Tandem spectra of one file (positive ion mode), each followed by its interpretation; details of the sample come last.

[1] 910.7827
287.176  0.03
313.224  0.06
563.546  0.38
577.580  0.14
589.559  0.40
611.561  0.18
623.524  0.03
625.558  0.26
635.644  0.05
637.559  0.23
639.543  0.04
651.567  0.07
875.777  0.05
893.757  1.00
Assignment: The ion is C58H104NO6+. Retention 4209 s.
Annotated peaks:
  589.559: C42H71N+•
  611.561: C38H75O5+
  893.757: C58H101O6+

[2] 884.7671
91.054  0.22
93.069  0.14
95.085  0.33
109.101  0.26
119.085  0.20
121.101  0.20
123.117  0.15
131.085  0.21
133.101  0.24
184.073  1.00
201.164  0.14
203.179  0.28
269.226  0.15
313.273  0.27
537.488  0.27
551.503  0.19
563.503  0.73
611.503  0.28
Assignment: Level 3: TG 53:5 | C56H98O6 | [M+NH4]+. Retention 4212 s.
Annotated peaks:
  91.054: C7H7+
  93.069: C7H9+
  95.085: C7H11+
  109.101: C8H13+
  119.085: C9H11+
  121.101: C9H13+
  123.117: C9H15+
  131.085: C10H11+
  133.101: C10H13+
  201.164: C15H21+
  203.179: C15H23+
  269.226: C20H29+
  313.273: C19H37O3+
  537.488: C34H65O4+
  551.503: C35H67O4+
  563.503: C36H67O4+
  611.503: C40H67O4+

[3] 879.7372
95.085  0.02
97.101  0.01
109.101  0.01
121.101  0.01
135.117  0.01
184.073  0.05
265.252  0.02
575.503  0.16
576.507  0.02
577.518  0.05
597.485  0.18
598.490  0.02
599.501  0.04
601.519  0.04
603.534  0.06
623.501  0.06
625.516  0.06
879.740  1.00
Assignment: C55H100NaO6+; most likely C55H100O6 as [M+Na]+. No structure assigned. Retention 4238 s.
Annotated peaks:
  95.085: C7H11+
  97.101: C7H13+
  109.101: C8H13+
  121.101: C9H13+
  135.117: C10H15+
  184.073: C9H12O4+•
  265.252: C18H33O+
  575.503: C37H67O4+
  601.519: C39H69O4+
  623.501: C39H68NaO4+
  879.740: C55H100NaO6+ precursor

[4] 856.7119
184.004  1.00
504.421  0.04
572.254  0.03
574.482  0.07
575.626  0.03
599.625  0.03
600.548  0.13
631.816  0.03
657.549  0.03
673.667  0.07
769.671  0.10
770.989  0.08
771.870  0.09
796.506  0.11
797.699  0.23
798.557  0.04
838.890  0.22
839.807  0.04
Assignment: Unknown. Retention 4867 s.

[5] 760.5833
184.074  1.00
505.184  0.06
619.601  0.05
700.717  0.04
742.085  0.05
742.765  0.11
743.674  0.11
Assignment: Lipid: PC 34:1 (C42H82NO8P, [M+H]+). Retention 5214 s.
Annotated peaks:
  184.074: C5H15NO4P+
  619.601: C41H79O3+

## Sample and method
Organism or sample type: Homo sapiens
Instrument: LTQ Orbitrap Velos
Time: 3 hours
Material: Calu-3 2B4 cells
Treatment: MERS-CoV expressing RFP infection
Method: lipidomics, positive mode
Study: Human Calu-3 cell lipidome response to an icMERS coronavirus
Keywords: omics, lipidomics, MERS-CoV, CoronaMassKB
